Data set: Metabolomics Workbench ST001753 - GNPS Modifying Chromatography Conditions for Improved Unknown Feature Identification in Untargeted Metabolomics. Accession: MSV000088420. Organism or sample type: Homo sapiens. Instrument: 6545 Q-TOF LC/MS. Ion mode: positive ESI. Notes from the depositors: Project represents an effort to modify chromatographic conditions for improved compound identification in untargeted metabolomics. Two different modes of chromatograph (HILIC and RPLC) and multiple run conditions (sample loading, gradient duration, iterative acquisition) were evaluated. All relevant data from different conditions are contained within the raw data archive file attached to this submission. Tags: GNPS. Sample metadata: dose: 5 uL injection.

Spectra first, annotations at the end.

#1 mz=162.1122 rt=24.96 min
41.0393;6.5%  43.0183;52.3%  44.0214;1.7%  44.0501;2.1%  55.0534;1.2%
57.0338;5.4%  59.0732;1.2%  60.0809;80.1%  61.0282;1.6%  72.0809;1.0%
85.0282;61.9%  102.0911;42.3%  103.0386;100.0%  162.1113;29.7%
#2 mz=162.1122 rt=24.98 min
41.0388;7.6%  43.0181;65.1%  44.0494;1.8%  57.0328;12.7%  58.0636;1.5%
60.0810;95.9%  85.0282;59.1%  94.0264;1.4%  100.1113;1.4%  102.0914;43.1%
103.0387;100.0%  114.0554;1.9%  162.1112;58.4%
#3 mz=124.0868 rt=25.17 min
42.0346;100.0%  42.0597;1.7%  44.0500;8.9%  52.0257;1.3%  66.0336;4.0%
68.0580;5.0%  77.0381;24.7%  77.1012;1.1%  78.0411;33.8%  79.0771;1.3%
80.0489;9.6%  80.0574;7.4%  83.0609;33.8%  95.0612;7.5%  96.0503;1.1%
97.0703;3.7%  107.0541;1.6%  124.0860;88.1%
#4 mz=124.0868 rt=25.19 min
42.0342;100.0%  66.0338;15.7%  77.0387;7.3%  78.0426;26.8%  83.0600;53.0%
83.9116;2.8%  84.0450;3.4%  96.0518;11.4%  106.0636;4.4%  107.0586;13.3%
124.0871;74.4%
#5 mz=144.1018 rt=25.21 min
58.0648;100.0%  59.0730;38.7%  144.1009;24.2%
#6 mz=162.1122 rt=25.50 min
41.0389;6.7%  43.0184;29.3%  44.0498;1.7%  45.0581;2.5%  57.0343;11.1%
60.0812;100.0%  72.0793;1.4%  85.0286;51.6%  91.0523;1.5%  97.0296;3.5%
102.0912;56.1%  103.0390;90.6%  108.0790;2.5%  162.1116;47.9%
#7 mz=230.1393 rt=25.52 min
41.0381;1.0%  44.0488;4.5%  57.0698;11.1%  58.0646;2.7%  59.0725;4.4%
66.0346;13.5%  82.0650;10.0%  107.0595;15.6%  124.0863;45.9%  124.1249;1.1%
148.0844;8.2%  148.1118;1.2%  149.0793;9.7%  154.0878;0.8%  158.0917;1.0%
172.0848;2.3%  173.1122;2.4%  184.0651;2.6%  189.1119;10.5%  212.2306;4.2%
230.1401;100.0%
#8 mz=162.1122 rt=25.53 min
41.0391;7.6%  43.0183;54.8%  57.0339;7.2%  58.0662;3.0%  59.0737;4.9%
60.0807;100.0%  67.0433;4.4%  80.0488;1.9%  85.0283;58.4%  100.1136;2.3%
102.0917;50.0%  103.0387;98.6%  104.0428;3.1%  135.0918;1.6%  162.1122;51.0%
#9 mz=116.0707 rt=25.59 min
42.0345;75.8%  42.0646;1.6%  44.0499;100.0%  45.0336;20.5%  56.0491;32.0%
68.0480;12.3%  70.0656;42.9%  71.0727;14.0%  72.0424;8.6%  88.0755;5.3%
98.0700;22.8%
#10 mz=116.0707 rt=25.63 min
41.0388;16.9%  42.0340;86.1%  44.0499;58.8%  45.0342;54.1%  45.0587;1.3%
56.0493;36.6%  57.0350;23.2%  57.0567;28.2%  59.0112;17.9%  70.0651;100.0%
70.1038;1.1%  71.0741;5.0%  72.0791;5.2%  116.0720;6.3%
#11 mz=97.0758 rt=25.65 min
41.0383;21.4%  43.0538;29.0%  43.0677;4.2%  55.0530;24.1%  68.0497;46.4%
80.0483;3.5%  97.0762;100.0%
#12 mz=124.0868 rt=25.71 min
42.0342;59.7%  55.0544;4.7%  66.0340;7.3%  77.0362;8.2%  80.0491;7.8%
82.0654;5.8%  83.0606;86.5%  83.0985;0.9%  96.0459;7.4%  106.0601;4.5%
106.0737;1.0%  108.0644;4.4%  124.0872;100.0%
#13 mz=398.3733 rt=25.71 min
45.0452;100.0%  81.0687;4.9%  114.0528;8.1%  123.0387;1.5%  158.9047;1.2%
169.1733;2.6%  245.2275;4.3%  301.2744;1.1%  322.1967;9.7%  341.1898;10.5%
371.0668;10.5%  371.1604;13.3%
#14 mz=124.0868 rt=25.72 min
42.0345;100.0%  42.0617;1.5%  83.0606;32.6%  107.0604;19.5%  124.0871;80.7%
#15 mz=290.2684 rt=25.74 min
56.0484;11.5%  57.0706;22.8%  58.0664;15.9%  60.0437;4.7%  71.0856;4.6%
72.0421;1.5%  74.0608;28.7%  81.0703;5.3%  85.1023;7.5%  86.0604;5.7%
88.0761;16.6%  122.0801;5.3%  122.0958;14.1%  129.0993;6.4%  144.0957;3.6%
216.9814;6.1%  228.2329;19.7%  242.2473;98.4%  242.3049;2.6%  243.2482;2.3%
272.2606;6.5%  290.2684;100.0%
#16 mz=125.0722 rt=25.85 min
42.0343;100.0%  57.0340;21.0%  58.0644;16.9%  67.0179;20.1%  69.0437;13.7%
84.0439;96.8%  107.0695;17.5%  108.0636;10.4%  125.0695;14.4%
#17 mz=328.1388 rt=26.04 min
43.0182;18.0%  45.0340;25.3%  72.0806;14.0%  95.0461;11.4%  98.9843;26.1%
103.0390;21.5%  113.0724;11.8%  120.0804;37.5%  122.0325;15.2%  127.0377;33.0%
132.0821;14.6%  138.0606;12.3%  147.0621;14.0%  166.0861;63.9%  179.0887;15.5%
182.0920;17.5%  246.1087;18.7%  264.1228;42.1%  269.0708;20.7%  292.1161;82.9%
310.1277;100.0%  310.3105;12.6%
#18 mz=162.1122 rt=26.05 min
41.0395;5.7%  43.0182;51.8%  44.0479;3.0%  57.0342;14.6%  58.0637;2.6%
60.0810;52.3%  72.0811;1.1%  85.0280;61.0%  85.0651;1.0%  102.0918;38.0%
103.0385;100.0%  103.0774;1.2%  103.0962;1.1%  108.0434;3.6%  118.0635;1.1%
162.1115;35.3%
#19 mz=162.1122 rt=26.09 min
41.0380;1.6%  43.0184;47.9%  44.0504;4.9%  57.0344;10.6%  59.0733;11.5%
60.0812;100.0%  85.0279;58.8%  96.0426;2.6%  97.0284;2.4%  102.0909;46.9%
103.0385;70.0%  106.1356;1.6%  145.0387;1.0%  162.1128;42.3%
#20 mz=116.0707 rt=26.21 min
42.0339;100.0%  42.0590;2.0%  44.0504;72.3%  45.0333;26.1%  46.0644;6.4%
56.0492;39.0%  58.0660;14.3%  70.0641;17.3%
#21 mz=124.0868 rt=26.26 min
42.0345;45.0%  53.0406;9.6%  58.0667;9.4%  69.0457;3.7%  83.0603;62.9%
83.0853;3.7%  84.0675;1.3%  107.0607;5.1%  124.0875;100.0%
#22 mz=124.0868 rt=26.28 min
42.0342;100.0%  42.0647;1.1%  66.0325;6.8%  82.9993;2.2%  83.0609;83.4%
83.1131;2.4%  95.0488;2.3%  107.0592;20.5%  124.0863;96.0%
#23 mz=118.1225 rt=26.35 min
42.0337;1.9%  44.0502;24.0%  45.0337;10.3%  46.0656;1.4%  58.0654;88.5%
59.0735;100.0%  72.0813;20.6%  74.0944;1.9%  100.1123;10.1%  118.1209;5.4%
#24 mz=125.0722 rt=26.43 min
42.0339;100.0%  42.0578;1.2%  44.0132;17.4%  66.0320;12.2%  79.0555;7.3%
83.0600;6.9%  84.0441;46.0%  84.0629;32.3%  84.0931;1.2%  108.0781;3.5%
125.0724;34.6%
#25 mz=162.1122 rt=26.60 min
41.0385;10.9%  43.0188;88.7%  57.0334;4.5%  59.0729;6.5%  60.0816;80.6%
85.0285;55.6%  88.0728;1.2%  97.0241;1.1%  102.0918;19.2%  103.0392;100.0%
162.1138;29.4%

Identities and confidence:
1 (162.1122): Composition C7H16NO3+; not identified further. Likely class: Organonitrogen compounds.
Annotated peaks: 41.0393 C3H5+ | 43.0183 C2H3O+ | 57.0338 C3H5O+ | 60.0809 C3H10N+ | 85.0282 C4H5O2+ (loss of C3H11NO) | 102.0911 C5H12NO+ (loss of C2H4O2) | 103.0386 C4H7O3+ (loss of C3H9N) | 162.1113 precursor
2 (162.1122): Composition C7H16NO3+; not identified further. Likely class: Organonitrogen compounds. Estimated probability 1.00.
Annotated peaks: 41.0388 C3H5+ | 43.0181 C2H3O+ | 57.0328 C3H5O+ | 60.0810 C3H10N+ | 85.0282 C4H5O2+ (loss of C3H11NO) | 102.0914 C5H12NO+ (loss of C2H4O2) | 103.0387 C4H7O3+ (loss of C3H9N) | 162.1112 precursor
3 (124.0868): Composition C6H10N3+; not identified further.
Annotated peaks: 42.0346 C2H4N+ (loss of C4H6N2) | 44.0500 C2H6N+ (loss of C4H4N2) | 80.0489 C5H6N+ (loss of CH4N2) | 83.0609 C4H7N2+ (loss of C2H3N) | 95.0612 C5H7N2+ (loss of CH3N) | 124.0860 precursor
4 (124.0868): Composition C6H10N3+; not identified further. Estimated probability 1.00.
Annotated peaks: 42.0342 C2H4N+ (loss of C4H6N2) | 66.0338 C4H4N+ (loss of C2H6N2) | 83.0600 C4H7N2+ (loss of C2H3N) | 124.0871 precursor
5 (144.1018): Composition C7H14NO2+; not identified further.
Annotated peaks: 58.0648 C3H8N+ (loss of C4H6O2) | 144.1009 precursor
6 (162.1122): Composition C7H16NO3+; not identified further. Likely class: Organonitrogen compounds. Estimated probability 1.00.
Annotated peaks: 41.0389 C3H5+ | 43.0184 C2H3O+ | 57.0343 C3H5O+ | 60.0812 C3H10N+ | 85.0286 C4H5O2+ (loss of C3H11NO) | 102.0912 C5H12NO+ (loss of C2H4O2) | 103.0390 C4H7O3+ (loss of C3H9N) | 162.1116 precursor
7 (230.1393): Composition C12H16N5+; not identified further. Likely class: Diazines. Estimated probability 0.94.
Annotated peaks: 44.0488 C2H6N+ | 57.0698 C4H9+ | 58.0646 C3H8N+ | 66.0346 C4H4N+ | 82.0650 C5H8N+ | 107.0595 C6H7N2+ | 124.0863 C6H10N3+ | 230.1401 precursor
8 (162.1122): Composition C7H16NO3+; not identified further. Likely class: Organonitrogen compounds. Estimated probability 1.00.
Annotated peaks: 41.0391 C3H5+ | 43.0183 C2H3O+ | 57.0339 C3H5O+ | 60.0807 C3H10N+ | 85.0283 C4H5O2+ (loss of C3H11NO) | 102.0917 C5H12NO+ (loss of C2H4O2) | 103.0387 C4H7O3+ (loss of C3H9N) | 162.1122 precursor
9 (116.0707): Composition C5H10NO2+; not identified further.
Annotated peaks: 42.0345 C2H4N+ (loss of C3H6O2) | 44.0499 C2H6N+ (loss of C3H4O2) | 45.0336 C2H5O+ (loss of C3H5NO) | 56.0491 C3H6N+ (loss of C2H4O2) | 70.0656 C4H8N+ (loss of CH2O2) | 88.0755 C4H10NO+ (loss of CO)
10 (116.0707): Composition C5H10NO2+; not identified further. Estimated probability 1.00.
Annotated peaks: 41.0388 C3H5+ (loss of C2H5NO2) | 42.0340 C2H4N+ (loss of C3H6O2) | 44.0499 C2H6N+ (loss of C3H4O2) | 45.0342 C2H5O+ (loss of C3H5NO) | 56.0493 C3H6N+ (loss of C2H4O2) | 70.0651 C4H8N+ (loss of CH2O2)
11 (97.0758): Ion C5H9N2+, likely [M+H]+ of C5H8N2; structure open. Estimated probability 0.96.
Annotated peaks: 41.0383 C3H5+ (loss of C2H4N2) | 43.0538 C3H7+ (loss of C2H2N2) | 68.0497 C4H6N+ (loss of CH3N) | 97.0762 precursor
Possible structures for C5H8N2 [M+H]+ (probability): 0.35 3,5-Dimethylpyrazole, Cc1cc(C)[nH]n1 | 0.05 Pyrrolidine-1-carbonitrile, N#CN1CCCC1 | 0.60 not listed
12 (124.0868): Composition C6H10N3+; not identified further.
Annotated peaks: 42.0342 C2H4N+ (loss of C4H6N2) | 55.0544 C4H7+ (loss of C2H3N3) | 66.0340 C4H4N+ (loss of C2H6N2) | 80.0491 C5H6N+ (loss of CH4N2) | 82.0654 C5H8N+ (loss of CH2N2) | 83.0606 C4H7N2+ (loss of C2H3N) | 124.0872 precursor
13 (398.3733): Unassigned.
14 (124.0868): Composition C6H10N3+; not identified further. Estimated probability 1.00.
Annotated peaks: 42.0345 C2H4N+ (loss of C4H6N2) | 83.0606 C4H7N2+ (loss of C2H3N) | 107.0604 C6H7N2+ (loss of NH3) | 124.0871 precursor
15 (290.2684): Composition C16H36NO3+; not identified further. Likely class: Organonitrogen compounds.
Annotated peaks: 57.0706 C4H9+ | 60.0437 C2H6NO+ | 71.0856 C5H11+ | 74.0608 C3H8NO+ | 81.0703 C6H9+ | 86.0604 C4H8NO+ | 88.0761 C4H10NO+ | 122.0801 C4H12NO3+ | 122.0958 C8H12N+ | 228.2329 C14H30NO+ (loss of C2H6O2) | 242.2473 C15H32NO+ (loss of CH4O2) | 290.2684 precursor
16 (125.0722): Composition C6H9N2O+; not identified further.
Annotated peaks: 42.0343 C2H4N+ (loss of C4H5NO) | 57.0340 C3H5O+ (loss of C3H4N2) | 58.0644 C3H8N+ (loss of C3HNO) | 67.0179 C4H3O+ (loss of C2H6N2) | 69.0437 C3H5N2+ (loss of C3H4O) | 84.0439 C4H6NO+ (loss of C2H3N) | 125.0695 precursor
17 (328.1388): Ion C15H22NO7+, likely [M+H]+ of C15H21NO7; structure open. Estimated probability 0.92.
Annotated peaks: 43.0182 C2H3O+ | 45.0340 C2H5O+ | 72.0806 C4H10N+ | 103.0390 C4H7O3+ | 120.0804 C8H10N+ | 166.0861 C9H12NO2+ | 264.1228 C14H18NO4+ (loss of CH2O2 + H2O) | 292.1161 C15H18NO5+ (loss of 2 H2O) | 310.1277 C15H20NO6+ (loss of H2O)
Possible structures for C15H21NO7 [M+H]+ (probability): 0.08 O=CC(NC(Cc1ccccc1)C(=O)O)C(O)C(O)C(O)CO | 0.04 NC(Cc1ccccc1)C(=O)OC(C=O)C(O)C(O)C(O)CO | 0.88 not listed
18 (162.1122): Composition C7H16NO3+; not identified further. Likely class: Organonitrogen compounds. Estimated probability 1.00.
Annotated peaks: 41.0395 C3H5+ | 43.0182 C2H3O+ | 57.0342 C3H5O+ | 60.0810 C3H10N+ | 85.0280 C4H5O2+ (loss of C3H11NO) | 102.0918 C5H12NO+ (loss of C2H4O2) | 103.0385 C4H7O3+ (loss of C3H9N) | 162.1115 precursor
19 (162.1122): Composition C7H16NO3+; not identified further. Likely class: Organonitrogen compounds. Estimated probability 1.00.
Annotated peaks: 43.0184 C2H3O+ | 44.0504 C2H6N+ | 57.0344 C3H5O+ | 60.0812 C3H10N+ | 85.0279 C4H5O2+ (loss of C3H11NO) | 102.0909 C5H12NO+ (loss of C2H4O2) | 103.0385 C4H7O3+ (loss of C3H9N) | 162.1128 precursor
20 (116.0707): Composition C5H10NO2+; not identified further. Estimated probability 1.00.
Annotated peaks: 42.0339 C2H4N+ (loss of C3H6O2) | 44.0504 C2H6N+ (loss of C3H4O2) | 45.0333 C2H5O+ (loss of C3H5NO) | 46.0644 C2H8N+ (loss of C3H2O2) | 56.0492 C3H6N+ (loss of C2H4O2) | 58.0660 C3H8N+ (loss of C2H2O2) | 70.0641 C4H8N+ (loss of CH2O2)
21 (124.0868): Composition C6H10N3+; not identified further.
Annotated peaks: 42.0345 C2H4N+ (loss of C4H6N2) | 83.0603 C4H7N2+ (loss of C2H3N) | 107.0607 C6H7N2+ (loss of NH3) | 124.0875 precursor
22 (124.0868): Composition C6H10N3+; not identified further.
Annotated peaks: 42.0342 C2H4N+ (loss of C4H6N2) | 83.0609 C4H7N2+ (loss of C2H3N) | 124.0863 precursor
23 (118.1225): Composition C6H16NO+; not identified further. Likely class: Organonitrogen compounds.
Annotated peaks: 44.0502 C2H6N+ (loss of C4H10O) | 45.0337 C2H5O+ (loss of C4H11N) | 58.0654 C3H8N+ (loss of C3H8O) | 72.0813 C4H10N+ (loss of C2H6O) | 100.1123 C6H14N+ (loss of H2O)
24 (125.0722): Composition C6H9N2O+; not identified further.
Annotated peaks: 42.0339 C2H4N+ (loss of C4H5NO) | 44.0132 CH2NO+ (loss of C5H7N) | 83.0600 C4H7N2+ (loss of C2H2O) | 84.0441 C4H6NO+ (loss of C2H3N)
25 (162.1122): Composition C7H16NO3+; not identified further. Likely class: Organonitrogen compounds. Estimated probability 1.00.
Annotated peaks: 41.0385 C3H5+ | 57.0334 C3H5O+ | 60.0816 C3H10N+ | 85.0285 C4H5O2+ (loss of C3H11NO) | 102.0918 C5H12NO+ (loss of C2H4O2) | 103.0392 C4H7O3+ (loss of C3H9N) | 162.1138 precursor
